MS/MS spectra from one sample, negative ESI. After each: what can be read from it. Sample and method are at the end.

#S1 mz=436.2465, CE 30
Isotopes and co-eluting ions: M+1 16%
61.9883 <11>  78.9586 <11> [O3P-]  152.9953 <14> [C3H6O5P-]  169.9833 <2>  171.0063 <14> [C3H8O6P-]  285.9750 <4>  286.9719 <3>  287.9726 <6>  362.2103 <6> [C17H33NO5P- (C3H6O2 lost)]  419.9807 <3>  436.2473 <100> [C20H39NO7P- precursor]
Call: Tentative composition C20H39NO7P-. Likely class: Glycerophospholipids. Eluted at 75 s.

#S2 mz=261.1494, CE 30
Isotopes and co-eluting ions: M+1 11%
59.0139 <15> [C2H3O2-]  87.0086 <5> [C3H3O3-]  110.0369 <6>  123.0454 <6> [C7H7O2-]  152.0477 <100> [C8H8O3-•]  261.1503 <16> [C16H21O3- precursor]
Call: The ion is C16H21O3-. Eluted at 71 s.

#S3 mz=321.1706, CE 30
57.0345 <23> [C3H5O-]  59.0139 <69> [C2H3O2-]  73.0297 <24> [C3H5O2-]  97.0658 <36> [C6H9O-]  99.0084 <100> [C4H3O3-]  113.0610 <25> [C6H9O2-]  195.1414 <17>  221.1555 <65> [C14H21O2-]  222.2100 <16>
Call: The ion is C18H25O5-. Eluted at 71 s.

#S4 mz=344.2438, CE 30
59.0138 <100> [C2H3O2-]  87.0084 <27> [C3H3O3-]  238.2774 <19>  266.2083 <25>  272.9216 <22>
Call: The ion is C18H34NO5-. Eluted at 65 s.

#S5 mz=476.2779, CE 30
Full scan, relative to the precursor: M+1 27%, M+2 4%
279.2329 <100> [C18H31O2-]
Call: C23H43NO7P-; most likely C23H44NO7P as [M-H]-. No structure assigned. Eluted at 145 s.

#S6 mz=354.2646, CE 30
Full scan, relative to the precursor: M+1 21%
59.0138 <100> [C2H3O2-]  244.0558 <4>
Call: The ion is C20H36NO4-. Eluted at 147 s.

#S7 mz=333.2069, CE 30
57.0347 <21> [C3H5O-]  59.0138 <100> [C2H3O2-]  87.0087 <44> [C3H3O3-]  95.0508 <17> [C6H7O-]  97.0661 <16> [C6H9O-]  113.0610 <31> [C6H9O2-]  195.1735 <9>  202.8524 <10>
Call: The ion is C20H29O4-. Eluted at 72 s.

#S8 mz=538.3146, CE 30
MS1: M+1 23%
61.9883 <16>  83.9607 <7>  239.2012 <100> [C15H27O2-]  242.0800 <9> [C7H17NO6P-]  464.2822 <42>
Call: The ion is C25H49NO9P-. Eluted at 110 s.

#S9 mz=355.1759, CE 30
59.0139 <100> [C2H3O2-]  72.9877 <6>  87.0093 <6> [C3H3O3-]
Call: The ion is C18H27O7-. Eluted at 151 s.

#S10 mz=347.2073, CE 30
59.0139 <100> [C2H3O2-]  63.0847 <17>  129.0926 <94> [C7H13O2-]  217.7635 <18>  223.0525 <18>  224.9303 <18>  255.1693 <21>  265.1455 <24>  287.1872 <28> [C15H27O5- (C2H4O2 lost)]
Call: The ion is C17H31O7-. Eluted at 65 s.

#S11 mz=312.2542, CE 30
59.0139 <100> [C2H3O2-]  102.0564 <71> [C4H8NO2-]  234.7704 <62>
Call: The ion is C18H34NO3-. Eluted at 137 s.
Structure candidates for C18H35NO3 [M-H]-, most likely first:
  GABA-C14:0, CCCCCCCCCCCCCC(=O)NCCCC(=O)O 18%
  other 82%

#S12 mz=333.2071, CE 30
57.0347 <22> [C3H5O-]  59.0138 <100> [C2H3O2-]  113.0609 <29> [C6H9O2-]  143.0714 <28> [C7H11O3-]  238.0356 <18>  300.0218 <17>
Call: The ion is C20H29O4-. Eluted at 99 s.

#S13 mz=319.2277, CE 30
53.0684 <15>  57.0345 <16> [C3H5O-]  59.0139 <100> [C2H3O2-]  61.9885 <23>  87.0085 <25> [C3H3O3-]  108.9100 <17>  217.9113 <14>  319.2288 <46> [C20H31O3- precursor]
Call: The ion is C20H31O3-. Eluted at 131 s.

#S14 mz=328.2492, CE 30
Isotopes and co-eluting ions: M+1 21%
59.0138 <100> [C2H3O2-]
Call: The ion is C18H34NO4-. Eluted at 130 s.

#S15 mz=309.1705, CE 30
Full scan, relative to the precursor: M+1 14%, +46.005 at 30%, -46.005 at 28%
59.0138 <100> [C2H3O2-]  99.0085 <92> [C4H3O3-]  209.1543 <88> [C13H21O2-]  291.0926 <43>  291.1958 <21>  309.1718 <33> [C17H25O5- precursor]
Call: Tentative composition C17H25O5-. Eluted at 65 s.

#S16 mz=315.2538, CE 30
59.0137 <100> [C2H3O2-]  60.0173 <9>  78.0477 <8>  87.0089 <14> [C3H3O3-]  113.0609 <7> [C6H9O2-]  127.1118 <8>  259.1221 <9>  315.2523 <50> [C18H35O4- precursor]
Call: The ion is C18H35O4-. Eluted at 108 s.

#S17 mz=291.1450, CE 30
59.0140 <100> [C2H3O2-]  106.1432 <37>  148.1028 <37>
Call: The ion is C13H23O7-. Another ion of the same compound would help confirm this. Eluted at 131 s.

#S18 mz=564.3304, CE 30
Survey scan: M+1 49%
61.9882 <14>  71.0119 <10>  265.2181 <100> [C17H29O2-]  490.2937 <39> [C24H45NO7P- (C3H6O2 lost)]  513.6002 <11>
Call: The ion is C27H51NO9P-. Likely class: Glycerophospholipids. Eluted at 122 s.

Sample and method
Acquired on: Thermo Orbitrap ID-X Tribrid
Method: negative mode lipidomics, C18
Run type: pooled QC
This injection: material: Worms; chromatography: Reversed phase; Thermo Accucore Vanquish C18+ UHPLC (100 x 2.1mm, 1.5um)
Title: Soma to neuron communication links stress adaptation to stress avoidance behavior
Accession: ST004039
